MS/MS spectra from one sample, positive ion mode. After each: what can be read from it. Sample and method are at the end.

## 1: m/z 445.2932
85.0636 / 8 = C5H9O+; 95.0853 / 9 = C7H11+; 97.0636 / 6; 107.0853 / 6 = C8H11+; 121.0645 / 8 = C8H9O+; 123.0801 / 8 = C8H11O+; 179.1062 / 7 = C11H15O2+; 257.0690 / 21; 258.0725 / 13; 275.1268 / 10 = C16H19O4+; 285.1841 / 13 = C19H25O2+; 313.2154 / 19 = C21H29O2+; 341.2104 / 10 = C22H29O3+; 362.0980 / 8; 391.2621 / 15 = C27H35O2+ (loss of 3 H2O); 404.1450 / 32; 409.2726 / 100 = C27H37O3+ (loss of 2 H2O); 410.2759 / 20; 422.1555 / 12; 427.2828 / 42 = C27H39O4+ (loss of H2O); 428.2864 / 8; 445.2939 / 77 = C27H41O5+ (precursor)
Annotation: Composition C27H41O5+; not identified further. Elutes at 285 s.

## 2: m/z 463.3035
85.0646 / 18 = C5H9O+; 95.0853 / 10 = C7H11+; 113.0595 / 13 = C6H9O2+; 121.0645 / 9 = C8H9O+; 145.1009 / 9 = C11H13+; 159.1164 / 10 = C12H15+; 171.1165 / 12 = C13H15+; 179.1062 / 9 = C11H15O2+; 185.1321 / 9 = C14H17+; 187.1478 / 10 = C14H19+; 255.1739 / 9 = C18H23O+; 267.1738 / 13; 285.1843 / 47 = C19H25O2+; 303.1947 / 100 = C19H27O3+; 304.1979 / 10; 387.2516 / 20 = C24H35O4+ (loss of C3H8O2); 409.2726 / 16 = C27H37O3+ (loss of 3 H2O); 426.2702 / 10; 427.2827 / 33 = C27H39O4+ (loss of 2 H2O); 445.2937 / 73 = C27H41O5+ (loss of H2O); 446.2971 / 11; 463.3059 / 59 = C27H43O6+ (precursor)
Annotation: Composition C27H43O6+; not identified further. Likely class: Steroids and steroid derivatives. Elutes at 285 s.

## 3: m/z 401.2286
177.0518 / 5 = C8H10NaO3+; 247.1662 / 65 = C14H24NaO2+; 248.1697 / 6; 401.2286 / 100 = C22H34NaO5+ (precursor)
Annotation: C22H34NaO5+; most likely C22H34O5 as [M+Na]+. No structure assigned. Elutes at 287 s.
Chance of each structure for C22H34O5 [M+Na]+: Tricycloalternarene 7b, COC1CCC2=C(CC3C(C(C)CCC(O)C(C)(C)O)=CCC3(C)O2)C1=O, p=0.09; Tricycloalternarene 7a, COC1CCC(=O)C2=C1OC1(C)CC=C(C(C)CCC(O)C(C)(C)O)C1C2, p=0.07; not listed, p=0.84

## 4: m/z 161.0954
55.0180 / 2 = C3H3O+; 91.0540 / 17 = C7H7+ (loss of C4H6O); 93.0696 / 2 = C7H9+ (loss of C4H4O); 105.0696 / 21 = C8H9+ (loss of C3H4O); 106.0729 / 1; 107.0488 / 6 = C7H7O+ (loss of C4H6); 115.0539 / 1 = C9H7+ (loss of C2H6O); 117.0696 / 4 = C9H9+ (loss of C2H4O); 119.0489 / 7 = C8H7O+ (loss of C3H6); 119.0853 / 3 = C9H11+ (loss of C2H2O); 121.0645 / 2 = C8H9O+ (loss of C3H4); 131.0851 / 2 = C10H11+ (loss of CH2O); 132.0569 / 2; 133.0645 / 18 = C9H9O+ (loss of C2H4); 133.1008 / 19 = C10H13+ (loss of CO); 134.0679 / 1; 134.1046 / 1; 138.0340 / 1; 143.0489 / 3; 143.0851 / 3 = C11H11+ (loss of H2O); 146.0723 / 6 = C10H10O+•; 161.0956 / 100 = C11H13O+ (precursor)
Annotation: Composition C11H13O+; not identified further. Elutes at 297 s.

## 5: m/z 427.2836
67.0542 / 11 = C5H7+; 69.0698 / 11 = C5H9+; 81.0697 / 14 = C6H9+; 85.0646 / 35 = C5H9O+; 93.0697 / 10 = C7H9+; 95.0853 / 14 = C7H11+; 107.0854 / 13 = C8H11+; 109.0647 / 10 = C7H9O+; 109.1011 / 11 = C8H13+; 113.0595 / 21 = C6H9O2+; 119.0853 / 10 = C9H11+; 121.1010 / 11; 133.1008 / 10 = C10H13+; 143.0852 / 30 = C11H11+; 171.1164 / 14 = C13H15+; 249.1632 / 14 = C19H21+; 267.1737 / 35 = C19H23O+; 285.1842 / 100 = C19H25O2+; 286.1876 / 14; 391.2620 / 16 = C27H35O2+ (loss of 2 H2O); 409.2723 / 32 = C27H37O3+ (loss of H2O); 427.2824 / 74 = C27H39O4+ (precursor)
Annotation: Composition C27H39O4+; not identified further. Elutes at 302 s.

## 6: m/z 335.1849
95.0490 / 47 = C6H7O+; 121.1010 / 29; 123.0438 / 77 = C7H7O2+; 141.0543 / 33 = C7H9O3+; 155.0700 / 35 = C8H11O3+; 161.0958 / 34 = C11H13O+; 163.1114 / 85 = C11H15O+; 175.1113 / 19 = C12H15O+; 179.1063 / 16 = C11H15O2+; 181.1220 / 56 = C11H17O2+; 183.1013 / 28 = C10H15O3+; 225.1270 / 21 = C16H17O+; 239.1425 / 29 = C17H19O+ (loss of C2H8O4); 249.1269 / 19 = C18H17O+ (loss of CH10O4); 257.0819 / 20; 257.1531 / 42 = C17H21O2+ (loss of C2H6O3); 267.1374 / 58 = C18H19O2+ (loss of CH8O3); 285.1479 / 58 = C18H21O3+ (loss of CH6O2); 299.1638 / 19 = C19H23O3+ (loss of 2 H2O); 303.1583 / 24 = C18H23O4+ (loss of CH4O); 317.1740 / 52 = C19H25O4+ (loss of H2O); 335.1842 / 100 = C19H27O5+ (precursor)
Annotation: Composition C19H27O5+; not identified further. Elutes at 289 s.

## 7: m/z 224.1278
123.0436 / 7 = C7H7O2+; 141.0542 / 99 = C7H9O3+ (loss of C5H9N); 142.0576 / 5; 165.0905 / 10 = C10H13O2+ (loss of C2H5NO); 183.1010 / 100 = C10H15O3+ (loss of C2H3N); 184.1046 / 6
Annotation: Composition C12H18NO3+; not identified further. This ion alone may not settle the call. Elutes at 284 s.

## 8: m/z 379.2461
95.0489 / 54 = C6H7O+; 95.0853 / 20 = C7H11+; 107.0854 / 20 = C8H11+; 109.1009 / 37 = C8H13+; 119.0853 / 28 = C9H11+; 121.1009 / 44; 123.0437 / 74 = C7H7O2+; 125.0595 / 20 = C7H9O2+; 133.1009 / 22 = C10H13+; 141.0544 / 26 = C7H9O3+; 145.1008 / 26 = C11H13+; 147.1164 / 24 = C11H15+; 155.0699 / 43 = C8H11O3+; 183.1017 / 40 = C10H15O3+; 187.1477 / 36 = C14H19+; 189.1634 / 67 = C14H21+; 198.1121 / 66; 225.1269 / 20; 235.1315 / 21 = C14H19O3+; 311.1999 / 32 = C21H27O2+ (loss of CH8O3); 343.2259 / 100 = C22H31O3+ (loss of 2 H2O); 361.2375 / 53 = C22H33O4+ (loss of H2O)
Annotation: Composition C22H35O5+; not identified further. Elutes at 291 s.

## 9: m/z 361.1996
95.0489 / 49 = C6H7O+; 95.0853 / 39 = C7H11+; 119.0853 / 22 = C9H11+; 121.1009 / 26; 123.0437 / 100 = C7H7O2+; 141.0543 / 31 = C7H9O3+; 145.1009 / 33 = C11H13+; 147.1165 / 35 = C11H15+; 175.1477 / 28 = C13H19+; 177.0881 / 28; 201.0905 / 21 = C13H13O2+; 201.1269 / 20 = C14H17O+; 203.1426 / 50 = C14H19O+; 221.1164 / 20 = C13H17O3+; 221.1524 / 24 = C14H21O2+; 279.1734 / 31 = C20H23O+ (loss of CH6O4); 297.1838 / 49 = C20H25O2+ (loss of CH2O2 + H2O); 307.1686 / 28 = C21H23O2+ (loss of 3 H2O); 315.1945 / 45 = C20H27O3+ (loss of CH2O2); 325.1790 / 72 = C21H25O3+ (loss of 2 H2O); 343.1892 / 99 = C21H27O4+ (loss of H2O); 361.1993 / 43 = C21H29O5+ (precursor)
Annotation: Composition C21H29O5+; not identified further. Elutes at 280 s.

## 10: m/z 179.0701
79.0541 / 3; 105.0697 / 5 = C8H9+ (loss of C2H2O3); 107.0489 / 2; 109.0646 / 3; 119.0489 / 3; 120.0442 / 3; 133.0645 / 31 = C9H9O+ (loss of CH2O2); 151.0750 / 8 = C9H11O2+ (loss of CO); 161.0593 / 100 = C10H9O2+ (loss of H2O); 162.0629 / 6; 179.0698 / 74 = C10H11O3+ (precursor)
Annotation: C10H11O3+; most likely C10H10O3 as [M+H]+. No structure assigned. Elutes at 290 s.

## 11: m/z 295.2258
67.0542 / 45 = C5H7+; 69.0698 / 29 = C5H9+; 71.0855 / 38 = C5H11+; 81.0698 / 57 = C6H9+; 83.0853 / 27 = C6H11+; 93.0697 / 40 = C7H9+; 95.0854 / 60 = C7H11+; 99.0803 / 36 = C6H11O+; 107.0853 / 40 = C8H11+; 109.1010 / 59 = C8H13+; 119.0852 / 24 = C9H11+; 121.1010 / 47; 125.0957 / 24 = C8H13O+; 129.0545 / 26 = C6H9O3+; 133.1008 / 25 = C10H13+; 135.1166 / 39 = C10H15+; 140.0339 / 35; 147.1166 / 31 = C11H15+; 149.1322 / 23 = C11H17+; 151.1114 / 28 = C10H15O+; 277.2157 / 100 = C18H29O2+ (loss of H2O); 295.2273 / 60 = C18H31O3+ (precursor)
Annotation: Composition C18H31O3+; not identified further. Likely class: Fatty Acyls. Elutes at 300 s.

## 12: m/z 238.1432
125.0230 / 4; 125.0594 / 3; 137.0594 / 3; 139.0386 / 3; 139.0750 / 2; 142.0495 / 4 = C6H8NO3+ (loss of C7H12); 153.0906 / 9 = C9H13O2+ (loss of C4H7NO); 178.1222 / 37 = C11H16NO+ (loss of C2H4O2); 179.1256 / 2; 180.1014 / 3; 181.0854 / 6 = C10H13O3+ (loss of C3H7N); 197.0804 / 10; 198.1120 / 100 = C10H16NO3+ (loss of C3H4); 238.1431 / 37 = C13H20NO3+ (precursor)
Annotation: Composition C13H20NO3+; not identified further. Elutes at 292 s.

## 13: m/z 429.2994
72.0807 / 21; 79.0541 / 16 = C6H7+; 81.0697 / 16 = C6H9+; 85.0647 / 20 = C5H9O+; 95.0853 / 24 = C7H11+; 105.0697 / 18 = C8H9+; 107.0853 / 27 = C8H11+; 109.1010 / 16 = C8H13+; 125.0958 / 16 = C8H13O+; 147.1165 / 20 = C11H15+; 161.1322 / 18 = C12H17+; 170.1172 / 22; 182.1173 / 18; 214.1069 / 71; 269.1894 / 27 = C19H25O+; 299.2358 / 20 = C21H31O+; 393.2787 / 19 = C27H37O2+ (loss of 2 H2O); 394.2758 / 16; 399.2883 / 77 = C26H39O3+ (loss of CH2O); 411.2888 / 53 = C27H39O3+ (loss of H2O); 412.2844 / 66; 429.2997 / 100 = C27H41O4+ (precursor)
Annotation: Composition C27H41O4+; not identified further. Elutes at 290 s.

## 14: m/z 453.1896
67.0542 / 7 = C5H7+; 69.0335 / 9 = C4H5O+; 79.0541 / 91 = C6H7+; 91.0541 / 25 = C7H7+; 93.0697 / 13 = C7H9+; 95.0490 / 9 = C6H7O+; 95.0854 / 7 = C7H11+; 105.0697 / 21 = C8H9+; 107.0490 / 100 = C7H7O+; 107.0853 / 85 = C8H11+; 117.0696 / 7 = C9H9+; 119.0489 / 8 = C8H7O+; 119.0853 / 22 = C9H11+; 123.0437 / 6 = C7H7O2+; 133.0648 / 7 = C9H9O+; 133.1010 / 34 = C10H13+; 135.0802 / 61 = C9H11O+; 137.0959 / 31 = C9H13O+; 161.0957 / 39 = C11H13O+; 179.1064 / 44 = C11H15O2+; 275.0909 / 51 = C15H15O5+; 453.1898 / 52 = C26H29O7+ (precursor)
Annotation: Tentative composition C26H29O7+. Elutes at 293 s.

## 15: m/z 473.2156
57.0701 / 5 = C4H9+; 127.1114 / 4; 137.0958 / 4 = C9H13O+; 145.0644 / 4; 146.0724 / 4; 159.0801 / 8 = C11H11O+; 174.0672 / 11 = C11H10O2+•; 175.0749 / 4 = C11H11O2+; 187.0750 / 7 = C12H11O2+; 190.0985 / 3; 203.0699 / 7 = C12H11O3+; 203.1061 / 4 = C13H15O2+; 205.0855 / 100 = C12H13O3+; 206.0889 / 7; 215.0697 / 6 = C13H11O3+; 219.1010 / 29 = C13H15O3+; 233.0803 / 6 = C13H13O4+; 247.0958 / 4; 259.0961 / 4; 277.1063 / 12 = C15H17O5+; 305.1013 / 5 = C16H17O6+; 473.2158 / 61 = C26H33O8+ (precursor)
Annotation: Tentative composition C26H33O8+. Elutes at 297 s.

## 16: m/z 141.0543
55.0181 / 11 = C3H3O+ (loss of C4H6O2); 67.0542 / 4 = C5H7+ (loss of C2H2O3); 95.0489 / 20 = C6H7O+ (loss of CH2O2); 96.0522 / 1; 123.0437 / 30 = C7H7O2+ (loss of H2O); 124.0468 / 1; 141.0543 / 100 = C7H9O3+ (precursor)
Annotation: Composition C7H9O3+; not identified further. Elutes at 295 s.

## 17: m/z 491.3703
71.0490 / 30 = C4H7O+; 81.0697 / 15 = C6H9+; 93.0697 / 13 = C7H9+; 95.0853 / 15 = C7H11+; 99.0802 / 13 = C6H11O+; 107.0853 / 21 = C8H11+; 109.1009 / 26 = C8H13+; 121.1008 / 16; 123.1165 / 12 = C9H15+; 125.0958 / 36 = C8H13O+; 127.1114 / 100 = C8H15O+; 133.1008 / 18 = C10H13+; 143.1063 / 27 = C8H15O2+; 145.1009 / 15 = C11H13+; 147.1165 / 17 = C11H15+; 155.1062 / 57 = C9H15O2+; 159.1164 / 13 = C12H15+; 199.1477 / 11 = C15H19+; 296.0647 / 16; 312.0385 / 95; 313.0414 / 11; 455.3494 / 13 = C30H47O3+ (loss of 2 H2O)
Annotation: Composition C30H51O5+; not identified further. Elutes at 296 s.

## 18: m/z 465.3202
69.0698 / 42 = C5H9+; 81.0697 / 22 = C6H9+; 85.0646 / 30 = C5H9O+; 95.0853 / 23 = C7H11+; 107.0853 / 22 = C8H11+; 109.1009 / 20 = C8H13+; 115.0751 / 22 = C6H11O2+; 121.1009 / 25; 145.1008 / 28 = C11H13+; 147.1165 / 24 = C11H15+; 159.1165 / 25 = C12H15+; 173.1321 / 25 = C13H17+; 269.1895 / 30; 273.1844 / 53 = C18H25O2+; 287.1999 / 100 = C19H27O2+; 291.1948 / 28 = C18H27O3+; 305.2104 / 88 = C19H29O3+; 315.2312 / 22 = C21H31O2+; 429.2986 / 21 = C27H41O4+ (loss of 2 H2O); 446.2971 / 25; 447.3091 / 72 = C27H43O5+ (loss of H2O); 465.3213 / 75 = C27H45O6+ (precursor)
Annotation: Composition C27H45O6+; not identified further. Elutes at 281 s.

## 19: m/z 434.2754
58.0653 / 23 = C3H8N+; 81.0698 / 13 = C6H9+; 91.0540 / 16 = C7H7+; 95.0854 / 15 = C7H11+; 107.0854 / 11 = C8H11+; 109.1010 / 13 = C8H13+; 115.0863 / 14 = C5H11N2O+; 119.0854 / 9 = C9H11+; 121.1009 / 13; 131.0853 / 25 = C10H11+; 133.1009 / 10 = C10H13+; 134.0962 / 100 = C9H12N+; 143.0812 / 64 = C6H11N2O2+; 159.0802 / 38 = C11H11O+; 219.1132 / 14 = C12H15N2O2+; 238.1545 / 24 = C12H20N3O2+; 304.1649 / 41 = C16H22N3O3+; 329.1853 / 10 = C19H25N2O3+; 378.0499 / 45; 392.0694 / 10; 417.2487 / 64 = C22H33N4O4+ (loss of NH3); 418.2522 / 11
Annotation: C22H36N5O4+; most likely C22H32N4O4 as [M+NH4]+. No structure assigned. Elutes at 279 s.

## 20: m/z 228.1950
55.0544 / 15 = C4H7+; 67.0542 / 28 = C5H7+; 69.0698 / 22 = C5H9+; 81.0697 / 44 = C6H9+; 83.0853 / 47 = C6H11+; 93.0697 / 12 = C7H9+; 95.0853 / 100 = C7H11+; 97.0646 / 11 = C6H9O+; 97.1010 / 33 = C7H13+; 107.0853 / 9 = C8H11+; 109.1009 / 70 = C8H13+; 111.0802 / 12 = C7H11O+; 119.0852 / 17 = C9H11+; 123.1165 / 9 = C9H15+; 133.1008 / 20 = C10H13+ (loss of C3H13NO2); 137.0958 / 10; 147.1164 / 13 = C11H15+ (loss of C2H11NO2); 151.1477 / 13 = C11H19+ (loss of C2H7NO2); 175.1477 / 71 = C13H19+ (loss of 2 H2O + NH3); 193.1583 / 34 = C13H21O+ (loss of H2O + NH3); 211.1687 / 11 = C13H23O2+ (loss of NH3); 228.1958 / 16 = C13H26NO2+ (precursor)
Annotation: Composition C13H26NO2+; not identified further. Elutes at 295 s.

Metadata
Organism: Alternaria
MS platform: Q Exactive
Study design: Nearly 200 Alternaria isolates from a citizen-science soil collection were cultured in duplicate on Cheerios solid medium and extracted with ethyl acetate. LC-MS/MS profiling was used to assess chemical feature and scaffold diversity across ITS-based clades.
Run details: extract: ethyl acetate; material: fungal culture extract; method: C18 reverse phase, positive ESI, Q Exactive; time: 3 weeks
Data set: Chemical and Genetic Fungal Diversity
